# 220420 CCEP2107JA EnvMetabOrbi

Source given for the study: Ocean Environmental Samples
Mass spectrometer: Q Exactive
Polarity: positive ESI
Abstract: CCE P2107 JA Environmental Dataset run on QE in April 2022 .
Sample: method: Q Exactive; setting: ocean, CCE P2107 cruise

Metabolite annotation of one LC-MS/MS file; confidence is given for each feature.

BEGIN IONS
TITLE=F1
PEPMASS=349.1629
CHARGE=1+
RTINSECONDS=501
81.070 3 C6H9+
107.086 5 C8H11+
109.065 3 C7H9O+
109.101 3 C8H13+
119.086 3 C9H11+
121.101 3 C9H13+
123.081 3 C8H11O+
133.101 3 C10H13+
135.080 4 C9H11O+
145.101 3 C11H13+
149.097 3 C10H13O+
157.101 3 C12H13+
159.117 3 C12H15+
173.097 3 C12H13O+
215.106 3 C14H15O2+
271.170 3
285.185 3
293.100 23 C13H18NaO6+
313.180 5
331.191 8
332.193 3
349.163 100 C17H26NaO6+ (precursor)
END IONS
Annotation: The ion is C17H26NaO6+. This ion alone may not settle the call.

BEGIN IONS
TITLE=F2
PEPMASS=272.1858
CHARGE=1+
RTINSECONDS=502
100.076 4
109.101 8 C8H13+
125.096 2
137.096 3
139.076 6 C8H11O2+
149.133 6 C11H17+
151.148 5 C11H19+
167.143 4 C11H19O+
191.143 3
193.159 3
195.138 100 C12H19O2+
237.149 2
254.248 27
255.159 63 C14H23O4+
END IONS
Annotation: The ion is C14H26NO4+.

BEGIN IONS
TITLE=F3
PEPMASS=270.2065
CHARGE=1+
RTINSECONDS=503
81.070 20 C6H9+
83.086 9 C6H11+
93.070 7 C7H9+
95.086 25 C7H11+
97.101 7 C7H13+
107.086 12 C8H11+
109.101 32 C8H13+
114.091 7 C6H12NO+
119.086 12 C9H11+
121.101 9 C9H13+
123.117 25 C9H15+
133.101 23 C10H13+
147.117 12 C11H15+
149.133 6 C11H17+
161.133 7 C12H17+
165.164 7 C12H21+
189.164 69 C14H21+
207.175 42 C14H23O+
224.201 64 C14H26NO+
225.149 100 C13H21O3+
235.170 7 C15H23O2+
252.196 70 C15H26NO2+
END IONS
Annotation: The ion is C15H28NO3+.

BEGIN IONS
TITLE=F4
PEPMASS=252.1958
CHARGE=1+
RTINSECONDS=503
81.070 54 C6H9+
83.086 22 C6H11+
91.054 14 C7H7+
93.070 20 C7H9+
95.086 62 C7H11+
100.076 15 C5H10NO+
105.070 14 C8H9+
107.085 25 C8H11+
109.101 60 C8H13+
119.086 22 C9H11+
121.101 21 C9H13+
123.117 37 C9H15+
133.101 46 C10H13+
137.096 17 C9H13O+
147.117 24 C11H15+
168.138 24 C10H18NO+
178.059 15
189.164 100 C14H21+
207.174 54 C14H23O+
224.201 64 C14H26NO+
234.121 24
252.196 43 C15H26NO2+ (precursor)
END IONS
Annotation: The ion is C15H26NO2+. Possibly an in-source product of F3.

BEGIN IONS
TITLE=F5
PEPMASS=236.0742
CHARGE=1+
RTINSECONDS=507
77.039 4
95.049 14 C6H7O+
141.001 31 C6H5O2S+ from *S(=O)(=O)c1ccccc1
219.048 100 C12H11O2S+
END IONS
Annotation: C12H10O2S, seen as [M+NH4]+; assigned to Diphenylsulfone, O=S(=O)(c1ccccc1)c1ccccc1.
Candidates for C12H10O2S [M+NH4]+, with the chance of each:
Diphenylsulfone, O=S(=O)(c1ccccc1)c1ccccc1: 0.95
other: 0.05

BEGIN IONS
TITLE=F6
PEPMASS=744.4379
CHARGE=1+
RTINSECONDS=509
81.070 2
87.044 3
89.060 18 C4H9O2+
99.044 100 C5H7O2+
99.080 4
133.086 20 C6H13O3+
143.070 2
END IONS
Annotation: Ion C34H66NO16+, likely [M+NH4]+ of C34H62O16; structure open.

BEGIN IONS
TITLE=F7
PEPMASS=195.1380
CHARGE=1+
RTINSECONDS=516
79.054 9 C6H7+
89.060 22
93.070 18 C7H9+
95.085 9 C7H11+
107.086 22 C8H11+
109.065 28 C7H9O+
111.080 10 C7H11O+
121.065 18 C8H9O+
121.102 15 C9H13+
135.081 41 C9H11O+
135.117 21 C10H15+
137.096 15 C9H13O+
139.076 28 C8H11O2+
149.096 14 C10H13O+
149.133 12 C11H17+
153.091 10 C9H13O2+
153.127 11 C10H17O+
163.076 12
163.112 11 C11H15O+
177.091 9
177.128 9 C12H17O+
195.138 100 C12H19O2+ (precursor)
END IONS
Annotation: The ion is C12H19O2+.

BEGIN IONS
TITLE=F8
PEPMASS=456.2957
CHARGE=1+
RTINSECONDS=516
95.086 99 C7H11+
105.070 27 C8H9+
107.086 35 C8H11+
109.065 24 C7H9O+
109.101 66 C8H13+
119.086 29 C9H11+
123.081 26 C8H11O+
125.060 38 C7H9O2+
131.086 26 C10H11+
133.101 56 C10H13+
135.081 29 C9H11O+
137.096 53 C9H13O+
149.096 39 C10H13O+
151.076 50 C9H11O2+
161.133 39 C12H17+
169.086 98 C9H13O3+
177.091 36 C11H13O2+
195.102 66 C11H15O3+
213.112 96 C11H17O4+
229.160 24 C16H21O+
385.238 67 C24H33O4+
403.249 100 C24H35O5+
END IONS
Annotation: Ion C24H42NO7+, likely [M+NH4]+ of C24H38O7; structure open.
